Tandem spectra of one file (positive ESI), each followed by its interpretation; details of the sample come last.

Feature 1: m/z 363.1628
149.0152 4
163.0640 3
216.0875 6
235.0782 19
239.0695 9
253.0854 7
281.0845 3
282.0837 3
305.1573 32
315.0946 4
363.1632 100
Unknown. tR 3.1 min.

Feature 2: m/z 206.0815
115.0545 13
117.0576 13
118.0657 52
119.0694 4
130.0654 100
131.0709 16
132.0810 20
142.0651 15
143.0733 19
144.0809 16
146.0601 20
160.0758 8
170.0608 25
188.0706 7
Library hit: Indolelactic acid; C11H11NO3; [M+H]+; OC(Cc1c[nH]c2ccccc12)C(=O)O. Regioisomers cannot be ruled out by MS2. Class: Indoles and derivatives. tR 3.3 min.
Peak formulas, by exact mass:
  188.0706 C11H10NO2+ (H2O lost)
  170.0608 C11H8NO+ (2 H2O lost)
  160.0758 C10H10NO+ (CH2O2 lost)
  146.0601 C9H8NO+ (C2H4O2 lost)
  144.0809 C10H10N+ (CH2O3 lost)
  143.0733 C10H9N+•
  142.0651 C10H8N+ (CH2O2 + H2O lost)
  132.0810 C9H10N+ (piece *Cc1c[nH]c2ccccc12)
  130.0654 C9H8N+ indolylmethyl (quinolinium)
  118.0657 C8H8N+ (piece *c1c[nH]c2ccccc12)
  117.0576 C8H7N+•
  115.0545 C9H7+ (C2H5NO3 lost)

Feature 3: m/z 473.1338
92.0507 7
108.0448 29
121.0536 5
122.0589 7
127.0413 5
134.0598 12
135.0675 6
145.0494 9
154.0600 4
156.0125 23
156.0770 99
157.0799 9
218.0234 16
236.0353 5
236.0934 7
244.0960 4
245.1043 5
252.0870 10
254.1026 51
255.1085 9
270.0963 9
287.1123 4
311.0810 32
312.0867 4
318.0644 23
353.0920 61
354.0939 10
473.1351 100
C18H25N4O9S+; most likely C18H24N4O9S as [M+H]+. No structure assigned. Class: Benzene and substituted derivatives. tR 3.7 min.
Peak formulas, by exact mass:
  473.1351 C18H25N4O9S+ precursor
  353.0920 C14H17N4O5S+
  318.0644 C12H16NO7S+
  311.0810 C12H15N4O4S+
  287.1123 C13H19O7+
  254.1026 C12H16NO5+
  252.0870 C12H14NO5+
  245.1043 C12H13N4O2+
  244.0960 C6H18N3O5S+
  156.0770 C6H10N3O2+
  156.0125 C6H6NO2S+
  145.0494 C6H9O4+
  135.0675 C6H7N4+
  134.0598 C8H8NO+
  108.0448 C6H6NO+
Chance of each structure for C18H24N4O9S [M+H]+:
  COc1cc(NS(=O)(=O)c2ccc(NC3OC(CO)C(O)C(O)C3O)cc2)nc(OC)n1 (in silico), p=18%
  something else, p=82%

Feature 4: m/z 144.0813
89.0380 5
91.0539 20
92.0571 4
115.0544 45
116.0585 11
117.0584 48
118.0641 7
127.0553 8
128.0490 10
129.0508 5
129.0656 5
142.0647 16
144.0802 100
Ion formula C10H10N+; adduct and structure open. Class: Indoles and derivatives. tR 3.9 min.
Peak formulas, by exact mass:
  144.0802 C10H10N+ precursor
  128.0490 C9H6N+ (CH4 lost)
  127.0553 C10H7+ (NH3 lost)
  117.0584 C8H7N+•
  115.0544 C9H7+ (CH3N lost)
  91.0539 C7H7+ (C3H3N lost)
  89.0380 C7H5+ (C3H5N lost)

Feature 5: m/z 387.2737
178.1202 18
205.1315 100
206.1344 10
Ion formula C20H36N4NaO2+; adduct and structure open. tR 4.1 min.
Peak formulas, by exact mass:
  205.1315 C10H18N2NaO+
  178.1202 C9H17NNaO+

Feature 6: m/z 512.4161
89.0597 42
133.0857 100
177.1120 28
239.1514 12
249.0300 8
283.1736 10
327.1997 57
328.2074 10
C26H58NO8+; most likely C26H54O8 as [M+NH4]+. No structure assigned. Class: Organooxygen compounds. tR 7.8 min.
Peak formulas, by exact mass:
  239.1514 C13H21NO3+•
  177.1120 C8H17O4+
  133.0857 C6H13O3+
  89.0597 C4H9O2+
Chance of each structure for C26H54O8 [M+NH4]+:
  Dodecylheptaglycol, CCCCCCCCCCCCOCCOCCOCCOCCOCCOCCOCCO, p=38%
  CCCCCCCCCCC(C)OCCOCCOCCOCCOCCOCCOCCO (in silico), p=4%
  CCCCCCCC(CCCC)OCCOCCOCCOCCOCCOCCOCCO, p=4%
  something else, p=54%

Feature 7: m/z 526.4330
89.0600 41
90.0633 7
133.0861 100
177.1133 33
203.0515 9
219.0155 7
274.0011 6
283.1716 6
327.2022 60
C27H60NO8+; most likely C27H56O8 as [M+NH4]+. No structure assigned. Class: Organooxygen compounds. tR 8.1 min.
Peak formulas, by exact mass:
  327.2022 C14H31O8+
Chance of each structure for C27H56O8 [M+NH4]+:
  CCCCCCCCCCCCCOCCOCCOCCOCCOCCOCCOCCO, p=19%
  CCCCCCCCCCCC(C)OCCOCCOCCOCCOCCOCCOCCO (in silico), p=10%
  something else, p=71%

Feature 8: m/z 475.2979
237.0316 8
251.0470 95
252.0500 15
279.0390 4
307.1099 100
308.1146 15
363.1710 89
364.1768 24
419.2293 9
C28H44O4P+; most likely C28H43O4P as [M+H]+. No structure assigned. Class: Organic phosphoric acids and derivatives. tR 8.4 min.
Peak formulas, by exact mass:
  307.1099 C16H20O4P+
  251.0470 C12H12O4P+
  237.0316 C11H10O4P+
Chance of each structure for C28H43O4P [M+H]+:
  bis(2,4-ditert-butylphenyl) hydrogen phosphate, CC(C)(C)c1ccc(OP(=O)(O)Oc2ccc(C(C)(C)C)cc2C(C)(C)C)c(C(C)(C)C)c1, p=30%
  bis(2,6-ditert-butylphenyl) hydrogen phosphate, CC(C)(C)c1cccc(C(C)(C)C)c1OP(=O)(O)Oc1c(C(C)(C)C)cccc1C(C)(C)C, p=7%
  CC(C)(C)CC(C)(C)c1ccc(OP(=O)(O)Oc2ccc(C(C)(C)CC(C)(C)C)cc2)cc1, p=4%
  bis(3,5-ditert-butylphenyl) hydrogen phosphate, CC(C)(C)c1cc(OP(=O)(O)Oc2cc(C(C)(C)C)cc(C(C)(C)C)c2)cc(C(C)(C)C)c1, p=3%
  something else, p=56%

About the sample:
Source given for the study: food metagenome
Mass spectrometer: maXis
Study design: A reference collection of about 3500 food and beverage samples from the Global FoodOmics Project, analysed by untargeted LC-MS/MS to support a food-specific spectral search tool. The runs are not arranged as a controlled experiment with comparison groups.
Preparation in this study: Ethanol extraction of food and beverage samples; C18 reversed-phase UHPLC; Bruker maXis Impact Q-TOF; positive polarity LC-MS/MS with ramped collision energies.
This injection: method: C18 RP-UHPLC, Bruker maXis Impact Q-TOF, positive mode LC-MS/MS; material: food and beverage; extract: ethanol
Dataset: Global Foodomics dataset 3500
Repository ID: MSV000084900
